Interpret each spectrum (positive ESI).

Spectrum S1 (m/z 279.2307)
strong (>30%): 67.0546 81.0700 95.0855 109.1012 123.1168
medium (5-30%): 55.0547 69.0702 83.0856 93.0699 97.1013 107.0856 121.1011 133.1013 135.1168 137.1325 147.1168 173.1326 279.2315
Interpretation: Composition C18H31O2+; not identified further. Class: Fatty Acyls. tR 7.4 min.
Peaks: 279.2315 C18H31O2+ (precursor); 147.1168 C11H15+; 137.1325 C10H17+; 135.1168 C10H15+; 133.1013 C10H13+; 123.1168 C9H15+; 109.1012 C8H13+; 107.0856 C8H11+; 97.1013 C7H13+; 95.0855 C7H11+; 93.0699 C7H9+; 83.0856 C6H11+; 81.0700 C6H9+; 69.0702 C5H9+; 67.0546 C5H7+; 55.0547 C4H7+

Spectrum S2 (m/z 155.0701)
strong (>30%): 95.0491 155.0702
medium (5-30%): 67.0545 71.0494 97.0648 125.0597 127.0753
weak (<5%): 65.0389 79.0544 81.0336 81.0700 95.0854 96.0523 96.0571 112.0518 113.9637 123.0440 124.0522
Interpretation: Composition C8H11O3+; not identified further. tR 6.7 min.
Peaks: 155.0702 C8H11O3+ (precursor); 127.0753 C7H11O2+ loss of CO; 125.0597 C7H9O2+ loss of CH2O; 97.0648 C6H9O+ loss of C2H2O2; 95.0491 C6H7O+ loss of C2H4O2; 81.0336 C5H5O+ loss of C3H6O2; 71.0494 C4H7O+ loss of C4H4O2; 67.0545 C5H7+ loss of C3H4O3

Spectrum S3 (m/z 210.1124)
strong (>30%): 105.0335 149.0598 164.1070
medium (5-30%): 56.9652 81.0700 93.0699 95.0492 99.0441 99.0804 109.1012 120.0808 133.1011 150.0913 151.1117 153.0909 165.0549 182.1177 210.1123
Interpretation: Likely formula C11H15NO3 ([M+H]+, ion C11H16NO3+). tR 3.6 min.
Peaks: 210.1123 C11H16NO3+ (precursor); 182.1177 C10H16NO2+ loss of CO; 165.0549 C9H9O3+ loss of C2H7N; 164.1070 C10H14NO+ loss of CH2O2; 153.0909 C9H13O2+ loss of C2H3NO; 151.1117 C10H15O+ loss of CHNO2; 150.0913 C9H12NO+ loss of C2H4O2; 149.0598 C9H9O2+ loss of C2H7NO; 133.1011 C10H13+ loss of CH3NO3; 120.0808 C8H10N+ loss of C3H6O3; 109.1012 C8H13+; 105.0335 C7H5O+; 99.0804 C6H11O+; 99.0441 C5H7O2+; 95.0492 C6H7O+; 93.0699 C7H9+; 81.0700 C6H9+

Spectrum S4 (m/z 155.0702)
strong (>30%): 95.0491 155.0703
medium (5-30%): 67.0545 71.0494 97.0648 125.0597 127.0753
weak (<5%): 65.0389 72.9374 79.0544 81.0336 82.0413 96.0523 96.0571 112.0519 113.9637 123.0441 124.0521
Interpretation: Composition C8H11O3+; not identified further. tR 6.2 min.
Peaks: 155.0703 C8H11O3+ (precursor); 127.0753 C7H11O2+ loss of CO; 125.0597 C7H9O2+ loss of CH2O; 97.0648 C6H9O+ loss of C2H2O2; 95.0491 C6H7O+ loss of C2H4O2; 81.0336 C5H5O+ loss of C3H6O2; 71.0494 C4H7O+ loss of C4H4O2; 67.0545 C5H7+ loss of C3H4O3

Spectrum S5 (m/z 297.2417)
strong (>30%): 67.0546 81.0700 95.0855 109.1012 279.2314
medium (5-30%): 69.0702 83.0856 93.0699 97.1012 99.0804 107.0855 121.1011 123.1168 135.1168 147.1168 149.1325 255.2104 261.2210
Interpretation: Composition C18H33O3+; not identified further. tR 6.7 min.
Peaks: 279.2314 C18H31O2+ loss of H2O; 261.2210 C18H29O+ loss of 2 H2O; 149.1325 C11H17+; 147.1168 C11H15+; 135.1168 C10H15+; 123.1168 C9H15+; 109.1012 C8H13+; 107.0855 C8H11+; 99.0804 C6H11O+; 97.1012 C7H13+; 95.0855 C7H11+; 93.0699 C7H9+; 83.0856 C6H11+; 81.0700 C6H9+; 69.0702 C5H9+; 67.0546 C5H7+

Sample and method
Source: Homo sapiens
MS platform: Q Exactive
Study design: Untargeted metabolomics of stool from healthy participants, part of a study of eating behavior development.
Extract: ethanol-water (9:1)
Material: stool
Clinical group: healthy
Method: C18 RP-UHPLC, Q Exactive, positive mode
Dataset: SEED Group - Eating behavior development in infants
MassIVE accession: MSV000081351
